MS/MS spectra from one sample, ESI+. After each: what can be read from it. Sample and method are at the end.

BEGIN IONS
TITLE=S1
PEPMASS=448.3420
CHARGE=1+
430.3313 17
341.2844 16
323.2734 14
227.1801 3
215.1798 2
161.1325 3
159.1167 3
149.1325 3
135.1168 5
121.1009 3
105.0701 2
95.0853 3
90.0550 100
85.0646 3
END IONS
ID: Level 3: related to the [M+H]+ ion of Lithocholyl-proline, CC(CCC(=O)N1CCCC1C(=O)O)C1CCC2C3CCC4CC(O)CCC4(C)C3CCC12C, with -C2H2 (-26.0157 Da). (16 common, 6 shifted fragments) Ion C27H46NO4+, neutral C27H45NO4. Reads as C2H2 fewer. Treat the relationship as a lead only. RT = 387 s.
Peak formulas, by exact mass: 430.3313: C27H44NO3+ (H2O lost); 341.2844: C24H37O+; 323.2734: C24H35+; 227.1801: C17H23+; 215.1798: C16H23+; 161.1325: C12H17+; 159.1167: C12H15+; 149.1325: C11H17+; 135.1168: C10H15+; 121.1009: C9H13+; 105.0701: C8H9+; 95.0853: C7H11+; 90.0550: C3H8NO2+

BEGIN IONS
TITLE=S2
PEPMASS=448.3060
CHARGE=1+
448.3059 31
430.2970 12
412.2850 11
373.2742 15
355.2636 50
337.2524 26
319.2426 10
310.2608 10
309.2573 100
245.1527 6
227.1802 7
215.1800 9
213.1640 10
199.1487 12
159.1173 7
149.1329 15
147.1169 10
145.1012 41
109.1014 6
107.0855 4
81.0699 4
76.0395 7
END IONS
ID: Composition C26H42NO5+; not identified further. Estimated probability 1.00. RT = 289 s.
Peak formulas, by exact mass: 448.3059: C26H42NO5+ (precursor); 430.2970: C26H40NO4+ (H2O lost); 412.2850: C26H38NO3+ (2 H2O lost); 373.2742: C24H37O3+ (C2H5NO2 lost); 355.2636: C24H35O2+ (C2H7NO3 lost); 337.2524: C24H33O+; 319.2426: C24H31+; 309.2573: C23H33+; 227.1802: C17H23+; 215.1800: C16H23+; 213.1640: C16H21+; 199.1487: C15H19+; 159.1173: C12H15+; 149.1329: C11H17+; 147.1169: C11H15+; 145.1012: C11H13+; 109.1014: C8H13+; 76.0395: C2H6NO2+

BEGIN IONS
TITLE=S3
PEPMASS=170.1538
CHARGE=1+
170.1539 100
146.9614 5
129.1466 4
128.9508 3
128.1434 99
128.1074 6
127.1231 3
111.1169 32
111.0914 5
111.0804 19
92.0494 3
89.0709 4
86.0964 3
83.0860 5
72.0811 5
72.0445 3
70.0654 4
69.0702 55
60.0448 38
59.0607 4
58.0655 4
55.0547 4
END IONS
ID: Composition C10H20NO+; not identified further. Estimated probability 1.00. RT = 708 s.
Peak formulas, by exact mass: 170.1539: C10H20NO+ (precursor); 128.1434: C8H18N+ (C2H2O lost); 128.1074: C7H14NO+ (C3H6 lost); 111.1169: C8H15+ (C2H5NO lost); 111.0804: C7H11O+ (C3H9N lost); 83.0860: C6H11+ (C4H9NO lost); 72.0811: C4H10N+ (C6H10O lost); 69.0702: C5H9+; 60.0448: C2H6NO+; 55.0547: C4H7+

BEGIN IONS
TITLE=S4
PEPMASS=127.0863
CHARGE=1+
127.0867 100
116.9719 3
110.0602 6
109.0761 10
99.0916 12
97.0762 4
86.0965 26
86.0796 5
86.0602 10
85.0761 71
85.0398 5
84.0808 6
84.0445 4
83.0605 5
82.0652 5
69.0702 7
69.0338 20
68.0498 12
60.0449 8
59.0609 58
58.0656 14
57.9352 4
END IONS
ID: Ion C6H11N2O+, likely [M+H]+ of C6H10N2O; structure open. Estimated probability 0.91. RT = 708 s.
Peak formulas, by exact mass: 127.0867: C6H11N2O+ (precursor); 110.0602: C6H8NO+ (NH3 lost); 109.0761: C6H9N2+ (H2O lost); 99.0916: C5H11N2+ (CO lost); 97.0762: C5H9N2+ (CH2O lost); 86.0602: C4H8NO+ (C2H3N lost); 85.0761: C4H9N2+ (C2H2O lost); 85.0398: C3H5N2O+ (C3H6 lost); 84.0808: C5H10N+ (HNCO lost); 84.0445: C4H6NO+ (C2H5N lost); 83.0605: C4H7N2+ (C2H4O lost); 82.0652: C5H8N+ (CH3NO lost); 69.0702: C5H9+ (CH2N2O lost); 69.0338: C4H5O+ (C2H6N2 lost); 68.0498: C4H6N+ (C2H5NO lost); 60.0449: C2H6NO+ (C4H5N lost); 59.0609: C2H7N2+ (C4H4O lost); 58.0656: C3H8N+ (C3H3NO lost)
Ranked candidates for C6H10N2O [M+H]+: 2,4-dimethyl-4,5-dihydro-1H-pyrimidin-6-one, CC1=NC(C)CC(=O)N1, p=0.45; 2-methyl-1,4,5,6-tetrahydro-1,3-diazepin-7-one, CC1=NCCCC(=O)N1, p=0.06; not listed, p=0.49

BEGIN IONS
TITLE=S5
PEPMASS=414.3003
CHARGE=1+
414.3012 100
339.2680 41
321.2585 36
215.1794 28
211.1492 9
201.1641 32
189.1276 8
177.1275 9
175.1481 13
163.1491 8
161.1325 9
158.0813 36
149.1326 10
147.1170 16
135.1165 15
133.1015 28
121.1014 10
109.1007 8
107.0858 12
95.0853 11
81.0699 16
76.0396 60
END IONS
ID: Composition C26H40NO3+; not identified further. Estimated probability 1.00. RT = 304 s.
Peak formulas, by exact mass: 414.3012: C26H40NO3+ (precursor); 339.2680: C24H35O+ (C2H5NO2 lost); 321.2585: C24H33+ (C2H7NO3 lost); 215.1794: C16H23+; 211.1492: C16H19+; 201.1641: C15H21+; 189.1276: C13H17O+; 177.1275: C12H17O+; 175.1481: C13H19+; 163.1491: C12H19+; 161.1325: C12H17+; 158.0813: C7H12NO3+; 149.1326: C11H17+; 147.1170: C11H15+; 135.1165: C10H15+; 133.1015: C10H13+; 121.1014: C9H13+; 109.1007: C8H13+; 107.0858: C8H11+; 95.0853: C7H11+; 81.0699: C6H9+; 76.0396: C2H6NO2+

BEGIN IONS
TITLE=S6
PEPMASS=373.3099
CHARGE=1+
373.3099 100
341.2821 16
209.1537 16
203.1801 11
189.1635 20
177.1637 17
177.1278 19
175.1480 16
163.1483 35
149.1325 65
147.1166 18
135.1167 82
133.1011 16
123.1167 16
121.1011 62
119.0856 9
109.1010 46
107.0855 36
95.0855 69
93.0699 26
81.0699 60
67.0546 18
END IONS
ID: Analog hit: Lithocholic acid | CC(CCC(=O)O)C1CCC2C3CCC4CC(O)CCC4(C)C3CCC12C | [M+H-H2O]+ | delta +14.0157 | +CH2. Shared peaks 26, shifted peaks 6. Ion formula C25H41O2+. Reads as one more CH2 (methylated form or homolog). The formula is firmer than the structure. RT = 476 s.
Peak formulas, by exact mass: 373.3099: C25H41O2+ (precursor); 209.1537: C13H21O2+; 203.1801: C15H23+; 189.1635: C14H21+; 177.1637: C13H21+; 177.1278: C12H17O+; 175.1480: C13H19+; 163.1483: C12H19+; 149.1325: C11H17+; 147.1166: C11H15+; 135.1167: C10H15+; 133.1011: C10H13+; 123.1167: C9H15+; 121.1011: C9H13+; 119.0856: C9H11+; 109.1010: C8H13+; 107.0855: C8H11+; 95.0855: C7H11+; 93.0699: C7H9+; 81.0699: C6H9+; 67.0546: C5H7+

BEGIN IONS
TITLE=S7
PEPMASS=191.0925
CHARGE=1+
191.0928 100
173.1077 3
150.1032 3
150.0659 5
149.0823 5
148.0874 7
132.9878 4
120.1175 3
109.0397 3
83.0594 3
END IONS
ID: Composition C9H11N4O+; not identified further. Estimated probability 0.99. RT = 704 s.
Peak formulas, by exact mass: 191.0928: C9H11N4O+ (precursor); 150.0659: C7H8N3O+ (C2H3N lost); 149.0823: C7H9N4+ (C2H2O lost); 148.0874: C8H10N3+ (HNCO lost); 109.0397: C5H5N2O+ (C4H6N2 lost)

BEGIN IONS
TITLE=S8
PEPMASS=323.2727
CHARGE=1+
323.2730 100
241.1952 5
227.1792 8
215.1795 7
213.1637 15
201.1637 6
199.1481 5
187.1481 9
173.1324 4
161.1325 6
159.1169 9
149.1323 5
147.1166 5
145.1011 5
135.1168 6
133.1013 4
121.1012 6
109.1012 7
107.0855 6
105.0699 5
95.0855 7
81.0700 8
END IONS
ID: Composition C24H35+; not identified further. Estimated probability 0.94. RT = 355 s.
Peak formulas, by exact mass: 323.2730: C24H35+ (precursor); 241.1952: C18H25+ (C6H10 lost); 227.1792: C17H23+ (C7H12 lost); 215.1795: C16H23+; 213.1637: C16H21+; 201.1637: C15H21+; 199.1481: C15H19+; 187.1481: C14H19+; 173.1324: C13H17+; 161.1325: C12H17+; 159.1169: C12H15+; 149.1323: C11H17+; 147.1166: C11H15+; 145.1011: C11H13+; 135.1168: C10H15+; 133.1013: C10H13+; 121.1012: C9H13+; 109.1012: C8H13+; 107.0855: C8H11+; 105.0699: C8H9+; 95.0855: C7H11+; 81.0700: C6H9+

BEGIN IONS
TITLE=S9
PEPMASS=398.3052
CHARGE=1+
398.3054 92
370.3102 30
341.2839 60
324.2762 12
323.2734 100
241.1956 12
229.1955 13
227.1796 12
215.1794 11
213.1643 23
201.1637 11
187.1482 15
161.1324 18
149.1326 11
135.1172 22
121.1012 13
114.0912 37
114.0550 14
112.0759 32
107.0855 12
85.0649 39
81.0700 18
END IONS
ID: Composition C26H40NO2+; not identified further. Likely class: Steroids and steroid derivatives. Estimated probability 0.97. RT = 336 s.
Peak formulas, by exact mass: 398.3054: C26H40NO2+ (precursor); 370.3102: C25H40NO+ (CO lost); 341.2839: C24H37O+ (C2H3NO lost); 323.2734: C24H35+ (C2H5NO2 lost); 241.1956: C18H25+; 229.1955: C17H25+; 227.1796: C17H23+; 215.1794: C16H23+; 213.1643: C16H21+; 201.1637: C15H21+; 187.1482: C14H19+; 161.1324: C12H17+; 149.1326: C11H17+; 135.1172: C10H15+; 121.1012: C9H13+; 114.0912: C6H12NO+; 114.0550: C5H8NO2+; 112.0759: C6H10NO+; 107.0855: C8H11+; 85.0649: C5H9O+; 81.0700: C6H9+

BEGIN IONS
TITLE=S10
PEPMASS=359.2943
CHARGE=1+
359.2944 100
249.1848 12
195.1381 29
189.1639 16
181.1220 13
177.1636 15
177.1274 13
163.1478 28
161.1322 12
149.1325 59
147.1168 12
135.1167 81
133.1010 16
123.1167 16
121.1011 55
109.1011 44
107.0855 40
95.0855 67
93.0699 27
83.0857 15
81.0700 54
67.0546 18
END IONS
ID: Putatively Lithocholic acid (C24H40O3, [M+H-H2O]+): CC(CCC(=O)O)C1CCC2C3CCC4CC(O)CCC4(C)C3CCC12C. RT = 404 s.
Peak formulas, by exact mass: 359.2944: C24H39O2+ (precursor); 249.1848: C16H25O2+; 195.1381: C12H19O2+; 189.1639: C14H21+; 181.1220: C11H17O2+; 177.1636: C13H21+; 177.1274: C12H17O+; 163.1478: C12H19+; 161.1322: C12H17+; 149.1325: C11H17+; 147.1168: C11H15+; 135.1167: C10H15+; 133.1010: C10H13+; 123.1167: C9H15+; 121.1011: C9H13+; 109.1011: C8H13+; 107.0855: C8H11+; 95.0855: C7H11+; 93.0699: C7H9+; 83.0857: C6H11+; 81.0700: C6H9+; 67.0546: C5H7+

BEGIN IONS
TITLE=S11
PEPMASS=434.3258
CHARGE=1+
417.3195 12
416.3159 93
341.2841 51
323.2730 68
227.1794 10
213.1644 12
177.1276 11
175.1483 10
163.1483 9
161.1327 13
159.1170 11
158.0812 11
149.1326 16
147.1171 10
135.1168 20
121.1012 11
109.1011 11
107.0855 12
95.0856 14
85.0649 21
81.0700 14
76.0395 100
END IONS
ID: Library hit: Glycolithocholic acid; C26H43NO4; [M+H]+; CC(CCC(=O)NCC(=O)O)C1CCC2C3CCC4CC(O)CCC4(C)C3CCC12C. RT = 355 s.
Peak formulas, by exact mass: 416.3159: C26H42NO3+ (H2O lost); 341.2841: C24H37O+ (C2H7NO3 lost); 323.2730: C24H35+; 227.1794: C17H23+; 213.1644: C16H21+; 175.1483: C13H19+; 163.1483: C12H19+; 161.1327: C12H17+; 159.1170: C12H15+; 158.0812: C7H12NO3+; 149.1326: C11H17+; 147.1171: C11H15+; 135.1168: C10H15+; 121.1012: C9H13+; 109.1011: C8H13+; 107.0855: C8H11+; 95.0856: C7H11+; 85.0649: C5H9O+; 81.0700: C6H9+; 76.0395: C2H6NO2+

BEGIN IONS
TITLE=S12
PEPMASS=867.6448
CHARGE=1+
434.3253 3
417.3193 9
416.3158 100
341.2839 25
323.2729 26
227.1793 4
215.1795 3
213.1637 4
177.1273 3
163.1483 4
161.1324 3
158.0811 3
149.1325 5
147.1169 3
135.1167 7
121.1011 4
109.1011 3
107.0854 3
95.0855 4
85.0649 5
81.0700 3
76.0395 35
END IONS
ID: Composition C52H87N2O8+; not identified further. Estimated probability 1.00. RT = 355 s.
Peak formulas, by exact mass: 416.3158: C26H42NO3+; 341.2839: C24H37O+; 323.2729: C24H35+; 149.1325: C11H17+; 135.1167: C10H15+; 85.0649: C5H9O+; 76.0395: C2H6NO2+

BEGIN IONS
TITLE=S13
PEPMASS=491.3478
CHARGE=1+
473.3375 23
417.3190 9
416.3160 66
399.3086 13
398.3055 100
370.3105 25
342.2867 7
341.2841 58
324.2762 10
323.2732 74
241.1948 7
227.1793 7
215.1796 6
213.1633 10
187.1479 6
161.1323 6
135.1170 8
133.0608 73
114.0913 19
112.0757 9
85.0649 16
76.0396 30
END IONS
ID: Ion C28H47N2O5+, likely [M+H]+ of C28H46N2O5; structure open. Estimated probability 0.94. RT = 335 s.
Peak formulas, by exact mass: 473.3375: C28H45N2O4+ (H2O lost); 416.3160: C26H42NO3+ (C2H5NO2 lost); 398.3055: C26H40NO2+ (C2H7NO3 lost); 370.3105: C25H40NO+; 341.2841: C24H37O+; 323.2732: C24H35+; 241.1948: C18H25+; 227.1793: C17H23+; 215.1796: C16H23+; 213.1633: C16H21+; 187.1479: C14H19+; 161.1323: C12H17+; 135.1170: C10H15+; 133.0608: C4H9N2O3+; 114.0913: C6H12NO+; 112.0757: C6H10NO+; 85.0649: C5H9O+; 76.0396: C2H6NO2+
Ranked candidates for C28H46N2O5 [M+H]+: CC(CCC(=O)NCC(=O)NCC(=O)O)C1CCC2C3CCC4CC(O)CCC4(C)C3CCC12C (in silico), p=0.08; CC(CCC(=O)NCC(=O)O)C1CCC2C3CCC4CC(NCC(=O)O)CCC4(C)C3CCC12C, p=0.06; not listed, p=0.86

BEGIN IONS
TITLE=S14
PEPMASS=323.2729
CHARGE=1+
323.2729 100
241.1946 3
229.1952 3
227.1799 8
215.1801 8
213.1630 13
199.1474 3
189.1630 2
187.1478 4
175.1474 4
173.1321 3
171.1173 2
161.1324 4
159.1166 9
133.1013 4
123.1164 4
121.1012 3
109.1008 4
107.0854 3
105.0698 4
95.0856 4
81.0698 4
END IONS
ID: Composition C24H35+; not identified further. Estimated probability 0.94. RT = 404 s.
Peak formulas, by exact mass: 323.2729: C24H35+ (precursor); 241.1946: C18H25+ (C6H10 lost); 229.1952: C17H25+ (C7H10 lost); 227.1799: C17H23+ (C7H12 lost); 215.1801: C16H23+; 213.1630: C16H21+; 199.1474: C15H19+; 189.1630: C14H21+; 187.1478: C14H19+; 175.1474: C13H19+; 173.1321: C13H17+; 171.1173: C13H15+; 161.1324: C12H17+; 159.1166: C12H15+; 133.1013: C10H13+; 123.1164: C9H15+; 121.1012: C9H13+; 109.1008: C8H13+; 107.0854: C8H11+; 105.0698: C8H9+; 95.0856: C7H11+; 81.0698: C6H9+

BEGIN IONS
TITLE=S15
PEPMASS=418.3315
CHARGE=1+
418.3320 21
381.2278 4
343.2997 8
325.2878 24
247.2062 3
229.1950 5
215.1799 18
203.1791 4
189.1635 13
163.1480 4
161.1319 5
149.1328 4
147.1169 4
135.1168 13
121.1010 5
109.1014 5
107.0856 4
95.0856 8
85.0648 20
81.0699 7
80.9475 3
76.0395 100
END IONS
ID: Composition C26H44NO3+; not identified further. Likely class: Steroids and steroid derivatives. Estimated probability 0.99. RT = 491 s.
Peak formulas, by exact mass: 418.3320: C26H44NO3+ (precursor); 343.2997: C24H39O+ (C2H5NO2 lost); 325.2878: C24H37+ (C2H7NO3 lost); 229.1950: C17H25+; 215.1799: C16H23+; 189.1635: C14H21+; 161.1319: C12H17+; 135.1168: C10H15+; 121.1010: C9H13+; 109.1014: C8H13+; 95.0856: C7H11+; 85.0648: C5H9O+; 81.0699: C6H9+; 76.0395: C2H6NO2+

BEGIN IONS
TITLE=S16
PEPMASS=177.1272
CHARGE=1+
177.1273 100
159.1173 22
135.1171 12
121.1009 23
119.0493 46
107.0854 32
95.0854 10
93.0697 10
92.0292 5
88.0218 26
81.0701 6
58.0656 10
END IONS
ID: Composition C12H17O+; not identified further. Estimated probability 1.00. RT = 352 s.
Peak formulas, by exact mass: 177.1273: C12H17O+ (precursor); 159.1173: C12H15+ (H2O lost); 135.1171: C10H15+ (C2H2O lost); 121.1009: C9H13+ (C3H4O lost); 119.0493: C8H7O+ (C4H10 lost); 107.0854: C8H11+ (C4H6O lost); 95.0854: C7H11+ (C5H6O lost); 93.0697: C7H9+ (C5H8O lost); 81.0701: C6H9+ (C6H8O lost)

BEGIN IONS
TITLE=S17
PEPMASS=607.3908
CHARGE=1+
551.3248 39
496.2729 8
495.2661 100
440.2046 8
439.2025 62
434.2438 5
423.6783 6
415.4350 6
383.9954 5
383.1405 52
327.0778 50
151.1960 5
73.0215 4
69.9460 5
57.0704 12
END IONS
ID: Ion C38H56O4P+, likely [M+H]+ of C38H55O4P; structure open. Estimated probability 0.96. RT = 630 s.
Peak formulas, by exact mass: 495.2661: C30H40O4P+; 439.2025: C26H32O4P+; 383.1405: C22H24O4P+; 327.0778: C18H16O4P+; 57.0704: C4H9+
Ranked candidates for C38H55O4P [M+H]+: CC(C)(C)c1ccc(OP(=O)(Oc2ccc(C(C)(C)C)cc2C(C)(C)C)Oc2ccc(C(C)(C)C)cc2C(C)(C)C)cc1 (in silico), p=0.15; (2-tert-butylphenyl) bis(2,4-ditert-butylphenyl) phosphate, CC(C)(C)c1ccc(OP(=O)(Oc2ccccc2C(C)(C)C)Oc2ccc(C(C)(C)C)cc2C(C)(C)C)c(C(C)(C)C)c1, p=0.14; not listed, p=0.71

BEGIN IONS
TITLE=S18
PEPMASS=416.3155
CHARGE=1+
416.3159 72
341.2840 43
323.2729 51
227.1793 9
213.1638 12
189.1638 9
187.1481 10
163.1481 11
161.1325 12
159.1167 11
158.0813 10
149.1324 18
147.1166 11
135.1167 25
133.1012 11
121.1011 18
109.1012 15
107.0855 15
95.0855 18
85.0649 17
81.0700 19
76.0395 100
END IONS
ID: Composition C26H42NO3+; not identified further. Estimated probability 1.00. May be an in-source fragment of S12. RT = 355 s.
Peak formulas, by exact mass: 416.3159: C26H42NO3+ (precursor); 341.2840: C24H37O+ (C2H5NO2 lost); 323.2729: C24H35+ (C2H7NO3 lost); 227.1793: C17H23+; 213.1638: C16H21+; 189.1638: C14H21+; 187.1481: C14H19+; 163.1481: C12H19+; 161.1325: C12H17+; 159.1167: C12H15+; 158.0813: C7H12NO3+; 149.1324: C11H17+; 147.1166: C11H15+; 135.1167: C10H15+; 133.1012: C10H13+; 121.1011: C9H13+; 109.1012: C8H13+; 107.0855: C8H11+; 95.0855: C7H11+; 85.0649: C5H9O+; 81.0700: C6H9+; 76.0395: C2H6NO2+

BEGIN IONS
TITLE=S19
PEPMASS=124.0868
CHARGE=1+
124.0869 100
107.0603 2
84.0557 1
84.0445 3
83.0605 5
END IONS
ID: Composition C6H10N3+; not identified further. Likely class: Diazines. Estimated probability 1.00. RT = 705 s.
Peak formulas, by exact mass: 124.0869: C6H10N3+ (precursor); 107.0603: C6H7N2+ (NH3 lost); 84.0557: C3H6N3+ (C3H4 lost); 83.0605: C4H7N2+ (C2H3N lost)

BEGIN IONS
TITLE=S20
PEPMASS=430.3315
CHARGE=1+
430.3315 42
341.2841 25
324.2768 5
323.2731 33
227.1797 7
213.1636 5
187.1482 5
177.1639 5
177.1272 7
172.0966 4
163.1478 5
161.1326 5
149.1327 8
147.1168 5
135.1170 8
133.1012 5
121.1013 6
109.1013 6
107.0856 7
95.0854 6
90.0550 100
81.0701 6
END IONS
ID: Composition C27H44NO3+; not identified further. Estimated probability 1.00. RT = 389 s.
Peak formulas, by exact mass: 430.3315: C27H44NO3+ (precursor); 341.2841: C24H37O+ (C3H7NO2 lost); 323.2731: C24H35+; 227.1797: C17H23+; 213.1636: C16H21+; 187.1482: C14H19+; 177.1639: C13H21+; 177.1272: C12H17O+; 172.0966: C8H14NO3+; 163.1478: C12H19+; 161.1326: C12H17+; 149.1327: C11H17+; 147.1168: C11H15+; 135.1170: C10H15+; 133.1012: C10H13+; 121.1013: C9H13+; 109.1013: C8H13+; 107.0856: C8H11+; 95.0854: C7H11+; 90.0550: C3H8NO2+; 81.0701: C6H9+

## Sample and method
Acquired on: Q Exactive
Sample: method: C18 reverse phase, positive ESI, Q Exactive; run type: standard
Project: ONR Primary Bile acids
